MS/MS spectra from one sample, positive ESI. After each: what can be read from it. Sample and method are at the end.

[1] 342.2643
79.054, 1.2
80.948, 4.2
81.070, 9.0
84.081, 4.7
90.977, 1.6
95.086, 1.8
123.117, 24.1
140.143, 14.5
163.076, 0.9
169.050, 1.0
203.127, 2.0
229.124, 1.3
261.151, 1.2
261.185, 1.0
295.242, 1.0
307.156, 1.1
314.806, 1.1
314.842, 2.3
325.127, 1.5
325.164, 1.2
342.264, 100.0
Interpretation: The ion is C19H36NO4+. (p = 1.00). It comes off at 5.9 min.
Peak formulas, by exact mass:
  342.264 C19H36NO4+ (precursor)
  261.185 C17H25O2+ loss of C2H11NO2
  203.127 C10H19O4+
  169.050 C8H9O4+
  140.143 C9H18N+
  123.117 C9H15+
  95.086 C7H11+
  84.081 C5H10N+
  81.070 C6H9+
  79.054 C6H7+

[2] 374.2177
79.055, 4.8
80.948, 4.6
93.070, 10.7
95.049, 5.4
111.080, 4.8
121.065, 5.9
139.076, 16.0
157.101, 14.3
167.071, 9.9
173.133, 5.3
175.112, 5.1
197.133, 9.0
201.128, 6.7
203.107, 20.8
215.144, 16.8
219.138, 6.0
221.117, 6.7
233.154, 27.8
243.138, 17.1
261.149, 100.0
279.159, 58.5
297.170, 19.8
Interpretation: C18H32NO7+; most likely C18H28O7 as [M+NH4]+. No structure assigned. (p = 0.99). It comes off at 6.0 min.
Peak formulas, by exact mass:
  297.170 C16H25O5+ loss of C2H7NO2
  279.159 C16H23O4+ loss of C2H9NO3
  261.149 C16H21O3+
  243.138 C16H19O2+
  233.154 C15H21O2+
  215.144 C15H19O+
  203.107 C13H15O2+
  201.128 C14H17O+
  197.133 C15H17+
  175.112 C12H15O+
  173.133 C13H17+
  167.071 C9H11O3+
  157.101 C12H13+
  139.076 C8H11O2+
  121.065 C8H9O+
  111.080 C7H11O+
  95.049 C6H7O+
  93.070 C7H9+
  79.055 C6H7+

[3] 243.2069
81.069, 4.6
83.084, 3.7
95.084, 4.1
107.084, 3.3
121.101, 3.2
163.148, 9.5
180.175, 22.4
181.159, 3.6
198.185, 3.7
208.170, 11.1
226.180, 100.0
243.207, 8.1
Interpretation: C13H27N2O2+; most likely C13H26N2O2 as [M+H]+. No structure assigned. (p = 0.90). It comes off at 6.0 min.
Possible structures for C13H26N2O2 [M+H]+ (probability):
  tridecanediamide, NC(=O)CCCCCCCCCCCC(N)=O, p=39%
  other, p=61%
Peak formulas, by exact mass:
  243.207 C13H27N2O2+ (precursor)
  226.180 C13H24NO2+ loss of NH3
  208.170 C13H22NO+ loss of H2O + NH3
  180.175 C12H22N+ loss of CH5NO2
  163.148 C12H19+ loss of CH8N2O2

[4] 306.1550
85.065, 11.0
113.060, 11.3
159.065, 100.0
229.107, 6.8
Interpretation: The ion is C13H24NO7+. (p = 1.00). It comes off at 6.0 min.
Peak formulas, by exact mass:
  229.107 C11H17O5+ loss of C2H7NO2
  159.065 C7H11O4+
  113.060 C6H9O2+
  85.065 C5H9O+

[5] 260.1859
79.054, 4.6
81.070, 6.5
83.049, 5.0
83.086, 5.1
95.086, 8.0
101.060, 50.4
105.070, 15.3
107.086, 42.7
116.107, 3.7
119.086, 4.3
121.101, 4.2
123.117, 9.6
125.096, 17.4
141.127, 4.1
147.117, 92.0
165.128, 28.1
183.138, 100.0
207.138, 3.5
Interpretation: The ion is C13H26NO4+. (p = 1.00). It comes off at 6.4 min.
Peak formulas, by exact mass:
  183.138 C11H19O2+ loss of C2H7NO2
  165.128 C11H17O+ loss of C2H9NO3
  147.117 C11H15+
  141.127 C9H17O+
  125.096 C8H13O+
  123.117 C9H15+
  121.101 C9H13+
  119.086 C9H11+
  107.086 C8H11+
  105.070 C8H9+
  101.060 C5H9O2+
  95.086 C7H11+
  83.086 C6H11+
  83.049 C5H7O+
  81.070 C6H9+
  79.054 C6H7+

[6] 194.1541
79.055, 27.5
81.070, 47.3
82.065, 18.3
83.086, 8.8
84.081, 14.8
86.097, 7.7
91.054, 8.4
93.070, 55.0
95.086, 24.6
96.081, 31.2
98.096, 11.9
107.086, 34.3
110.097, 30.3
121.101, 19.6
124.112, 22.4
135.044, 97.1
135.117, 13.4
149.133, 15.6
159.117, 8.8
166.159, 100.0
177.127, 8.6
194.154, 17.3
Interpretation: The ion is C12H20NO+. (p = 1.00). It comes off at 6.5 min.
Peak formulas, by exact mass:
  194.154 C12H20NO+ (precursor)
  177.127 C12H17O+ loss of NH3
  166.159 C11H20N+ loss of CO
  159.117 C12H15+ loss of H2O + NH3
  149.133 C11H17+ loss of CH3NO
  135.117 C10H15+ loss of C2H5NO
  124.112 C8H14N+ loss of C4H6O
  121.101 C9H13+ loss of C3H7NO
  110.097 C7H12N+ loss of C5H8O
  107.086 C8H11+ loss of C4H9NO
  98.096 C6H12N+ loss of C6H8O
  96.081 C6H10N+ loss of C6H10O
  95.086 C7H11+ loss of C5H9NO
  93.070 C7H9+
  91.054 C7H7+
  86.097 C5H12N+
  84.081 C5H10N+
  83.086 C6H11+
  82.065 C5H8N+
  81.070 C6H9+
  79.055 C6H7+

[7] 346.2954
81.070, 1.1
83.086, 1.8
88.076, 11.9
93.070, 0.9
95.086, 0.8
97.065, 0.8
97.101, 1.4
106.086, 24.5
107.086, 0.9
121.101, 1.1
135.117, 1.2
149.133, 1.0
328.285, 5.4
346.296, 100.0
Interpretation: The ion is C19H40NO4+. (p = 0.93). It comes off at 6.6 min.
Peak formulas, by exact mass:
  346.296 C19H40NO4+ (precursor)
  328.285 C19H38NO3+ loss of H2O
  149.133 C11H17+
  135.117 C10H15+
  121.101 C9H13+
  106.086 C4H12NO2+
  97.101 C7H13+
  88.076 C4H10NO+
  83.086 C6H11+
  81.070 C6H9+

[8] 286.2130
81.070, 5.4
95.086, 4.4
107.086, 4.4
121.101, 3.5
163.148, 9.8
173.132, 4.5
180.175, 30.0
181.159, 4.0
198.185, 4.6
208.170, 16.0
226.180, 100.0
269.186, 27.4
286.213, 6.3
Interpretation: C14H28N3O3+; most likely C14H27N3O3 as [M+H]+. No structure assigned. (p = 0.91). It comes off at 6.7 min.
Peak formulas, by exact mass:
  286.213 C14H28N3O3+ (precursor)
  269.186 C14H25N2O3+ loss of NH3
  226.180 C13H24NO2+ loss of CH4N2O
  208.170 C13H22NO+ loss of CH6N2O2
  198.185 C12H24NO+ loss of C2H4N2O2
  180.175 C12H22N+
  173.132 C13H17+
  163.148 C12H19+
  107.086 C8H11+
  95.086 C7H11+
  81.070 C6H9+

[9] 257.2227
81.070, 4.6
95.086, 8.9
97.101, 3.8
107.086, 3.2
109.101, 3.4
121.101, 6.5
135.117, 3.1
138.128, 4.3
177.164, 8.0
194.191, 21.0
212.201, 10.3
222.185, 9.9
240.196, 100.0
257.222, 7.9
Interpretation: C14H29N2O2+; most likely C14H28N2O2 as [M+H]+. No structure assigned. Class: Fatty Acyls. (p = 0.80). It comes off at 6.7 min.
Possible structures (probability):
  tetradecanediamide, NC(=O)CCCCCCCCCCCCC(N)=O as [M+H]+, p=44%
  13-cyanotridecanoic acid, N#CCCCCCCCCCCCCC(=O)O as [M+NH4]+, p=7%
  other, p=49%
Peak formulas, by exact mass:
  257.222 C14H29N2O2+ (precursor)
  240.196 C14H26NO2+ loss of NH3
  222.185 C14H24NO+ loss of H2O + NH3
  212.201 C13H26NO+ loss of CH3NO
  194.191 C13H24N+ loss of CH5NO2
  177.164 C13H21+ loss of CH8N2O2
  138.128 C9H16N+
  121.101 C9H13+
  95.086 C7H11+
  81.070 C6H9+

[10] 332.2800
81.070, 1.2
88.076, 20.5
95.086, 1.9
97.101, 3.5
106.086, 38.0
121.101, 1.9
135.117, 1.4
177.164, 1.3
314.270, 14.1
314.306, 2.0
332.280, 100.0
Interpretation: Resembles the [M+H]+ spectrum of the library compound (O=C(CCCCCCCCCO)N(CCO)CCO, m/z 276.2169); the precursor differs by +C4H8. (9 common, 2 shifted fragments) Ion C18H38NO4+, neutral C18H37NO4. The link is tentative. It comes off at 6.7 min.
Peak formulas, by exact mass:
  332.280 C18H38NO4+ (precursor)
  314.270 C18H36NO3+ loss of H2O
  135.117 C10H15+
  106.086 C4H12NO2+
  97.101 C7H13+
  95.086 C7H11+
  88.076 C4H10NO+
  81.070 C6H9+

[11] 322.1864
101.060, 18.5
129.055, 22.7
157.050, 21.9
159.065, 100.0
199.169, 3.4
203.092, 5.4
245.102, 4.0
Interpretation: The ion is C14H28NO7+. (p = 0.97). It comes off at 6.7 min.
Peak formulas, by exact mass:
  245.102 C11H17O6+ loss of C3H11NO
  203.092 C9H15O5+
  159.065 C7H11O4+
  157.050 C7H9O4+
  129.055 C6H9O3+
  101.060 C5H9O2+

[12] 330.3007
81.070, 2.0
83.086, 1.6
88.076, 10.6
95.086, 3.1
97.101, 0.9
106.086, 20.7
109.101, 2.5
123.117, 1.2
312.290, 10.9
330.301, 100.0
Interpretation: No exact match. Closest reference: Thr-C15:0, CCCCCCCCCCCCCCC(=O)NC(C(=O)O)C(C)O ([M+H]+ 344.2795), shifted by -13.9793 (+H2 -O). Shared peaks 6, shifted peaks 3. So [M+H]+ of C19H39NO3. Probably a carbonyl reduced to CH2; the site is not known. It comes off at 6.8 min.
Peak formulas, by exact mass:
  330.301 C19H40NO3+ (precursor)
  312.290 C19H38NO2+ loss of H2O
  123.117 C9H15+
  109.101 C8H13+
  106.086 C4H12NO2+
  97.101 C7H13+
  95.086 C7H11+
  88.076 C4H10NO+
  83.086 C6H11+
  81.070 C6H9+

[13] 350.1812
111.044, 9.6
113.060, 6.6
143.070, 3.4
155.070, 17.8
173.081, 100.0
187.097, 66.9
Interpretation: C15H28NO8+; most likely C15H24O8 as [M+NH4]+. No structure assigned. Class: Carboxylic acids and derivatives. (p = 0.99). It comes off at 6.8 min.
Peak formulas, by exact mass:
  187.097 C9H15O4+
  173.081 C8H13O4+
  155.070 C8H11O3+
  113.060 C6H9O2+
  111.044 C6H7O2+

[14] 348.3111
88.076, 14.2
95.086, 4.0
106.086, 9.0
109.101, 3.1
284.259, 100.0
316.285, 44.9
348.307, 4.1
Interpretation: The ion is C19H42NO4+. (p = 0.97). It comes off at 6.8 min.
Peak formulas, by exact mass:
  348.307 C19H42NO4+ (precursor)
  316.285 C18H38NO3+ loss of CH4O
  284.259 C17H34NO2+ loss of C2H8O2
  106.086 C4H12NO2+
  88.076 C4H10NO+

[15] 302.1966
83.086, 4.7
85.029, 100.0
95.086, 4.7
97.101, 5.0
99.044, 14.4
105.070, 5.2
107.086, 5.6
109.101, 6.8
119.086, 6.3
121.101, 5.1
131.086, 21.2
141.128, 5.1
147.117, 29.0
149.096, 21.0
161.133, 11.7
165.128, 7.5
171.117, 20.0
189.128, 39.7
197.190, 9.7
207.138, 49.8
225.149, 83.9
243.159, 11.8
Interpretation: Lipid: CAR 8:1;O (C15H27NO5, [M+H]+). It comes off at 6.8 min.
Peak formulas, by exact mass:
  243.159 C13H23O4+ loss of C2H5NO
  225.149 C13H21O3+ loss of C2H7NO2
  207.138 C13H19O2+ loss of C2H9NO3
  197.190 C13H25O+
  189.128 C13H17O+
  171.117 C13H15+
  165.128 C11H17O+
  161.133 C12H17+
  149.096 C10H13O+
  147.117 C11H15+
  141.128 C9H17O+
  131.086 C10H11+
  121.101 C9H13+
  119.086 C9H11+
  109.101 C8H13+
  107.086 C8H11+
  105.070 C8H9+
  99.044 C5H7O2+
  97.101 C7H13+
  95.086 C7H11+
  85.029 C4H5O2+
  83.086 C6H11+

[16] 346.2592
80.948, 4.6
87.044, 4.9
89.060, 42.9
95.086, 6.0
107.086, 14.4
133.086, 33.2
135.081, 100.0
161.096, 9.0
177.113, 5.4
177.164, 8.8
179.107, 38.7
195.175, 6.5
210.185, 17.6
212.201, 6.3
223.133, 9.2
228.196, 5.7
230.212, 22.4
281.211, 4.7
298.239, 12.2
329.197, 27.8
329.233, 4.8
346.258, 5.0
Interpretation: Best ion formula, uncertain: C18H36NO5+. (p = 0.84). It comes off at 7.1 min.
Peak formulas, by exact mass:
  346.258 C18H36NO5+ (precursor)
  329.233 C18H33O5+ loss of NH3
  298.239 C17H32NO3+ loss of CH4O2
  281.211 C17H29O3+ loss of CH7NO2
  230.212 C13H28NO2+
  228.196 C13H26NO2+
  212.201 C13H26NO+
  210.185 C13H24NO+
  195.175 C13H23O+
  179.107 C11H15O2+
  177.164 C13H21+
  161.096 C11H13O+
  135.081 C9H11O+
  107.086 C8H11+
  95.086 C7H11+
  87.044 C4H7O2+

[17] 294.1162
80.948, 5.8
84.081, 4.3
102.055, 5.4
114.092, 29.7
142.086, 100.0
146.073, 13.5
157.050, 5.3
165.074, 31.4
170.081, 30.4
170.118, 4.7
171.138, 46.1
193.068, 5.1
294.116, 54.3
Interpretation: C15H20NO3S+; most likely C15H19NO3S as [M+H]+. No structure assigned. (p = 0.93). It comes off at 7.1 min.
Peak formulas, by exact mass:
  294.116 C15H20NO3S+ (precursor)
  193.068 C11H13OS+
  170.118 C9H16NO2+
  170.081 C8H12NO3+
  165.074 C10H13S+
  146.073 C10H10O+•
  142.086 C7H12NO2+
  114.092 C6H12NO+
  102.055 C4H8NO2+
  84.081 C5H10N+

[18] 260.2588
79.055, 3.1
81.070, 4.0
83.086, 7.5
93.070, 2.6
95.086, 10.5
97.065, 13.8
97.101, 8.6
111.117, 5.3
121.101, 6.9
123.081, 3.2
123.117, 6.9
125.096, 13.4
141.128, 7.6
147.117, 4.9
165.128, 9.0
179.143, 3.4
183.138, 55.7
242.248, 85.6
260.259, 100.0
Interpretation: The ion is C15H34NO2+. (p = 0.99). It comes off at 7.2 min.
Peak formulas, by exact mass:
  260.259 C15H34NO2+ (precursor)
  242.248 C15H32NO+ loss of H2O
  141.128 C9H17O+
  125.096 C8H13O+
  123.117 C9H15+
  121.101 C9H13+
  111.117 C8H15+
  97.101 C7H13+
  97.065 C6H9O+
  95.086 C7H11+
  83.086 C6H11+
  81.070 C6H9+

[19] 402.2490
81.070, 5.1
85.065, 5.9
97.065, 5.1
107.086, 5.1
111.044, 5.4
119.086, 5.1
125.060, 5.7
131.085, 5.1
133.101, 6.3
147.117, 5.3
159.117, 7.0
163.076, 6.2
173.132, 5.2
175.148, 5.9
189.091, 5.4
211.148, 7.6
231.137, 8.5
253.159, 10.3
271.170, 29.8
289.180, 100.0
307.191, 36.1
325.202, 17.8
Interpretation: C20H36NO7+; most likely C20H32O7 as [M+NH4]+. No structure assigned. (p = 0.96). It comes off at 7.2 min.
Peak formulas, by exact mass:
  325.202 C18H29O5+ loss of C2H7NO2
  307.191 C18H27O4+ loss of C2H9NO3
  289.180 C18H25O3+
  271.170 C18H23O2+
  253.159 C18H21O+
  211.148 C16H19+
  189.091 C12H13O2+
  175.148 C13H19+
  173.132 C13H17+
  163.076 C10H11O2+
  159.117 C12H15+
  147.117 C11H15+
  133.101 C10H13+
  131.085 C10H11+
  125.060 C7H9O2+
  119.086 C9H11+
  111.044 C6H7O2+
  107.086 C8H11+
  97.065 C6H9O+
  85.065 C5H9O+
  81.070 C6H9+

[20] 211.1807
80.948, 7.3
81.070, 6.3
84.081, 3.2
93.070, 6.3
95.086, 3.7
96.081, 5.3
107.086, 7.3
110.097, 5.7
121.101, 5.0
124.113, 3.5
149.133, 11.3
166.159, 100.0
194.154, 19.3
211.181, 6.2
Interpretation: The ion is C12H23N2O+. (p = 1.00). It comes off at 7.2 min.
Peak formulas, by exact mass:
  211.181 C12H23N2O+ (precursor)
  194.154 C12H20NO+ loss of NH3
  166.159 C11H20N+ loss of CH3NO
  149.133 C11H17+ loss of CH6N2O
  121.101 C9H13+ loss of C3H10N2O
  110.097 C7H12N+
  107.086 C8H11+
  96.081 C6H10N+
  93.070 C7H9+
  81.070 C6H9+

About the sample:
Source given for the study: Ocean Environmental Samples
Acquired on: Q Exactive
Study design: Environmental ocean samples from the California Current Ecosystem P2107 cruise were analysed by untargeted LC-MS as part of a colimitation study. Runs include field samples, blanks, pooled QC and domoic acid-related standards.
Sample: method: Q Exactive
Data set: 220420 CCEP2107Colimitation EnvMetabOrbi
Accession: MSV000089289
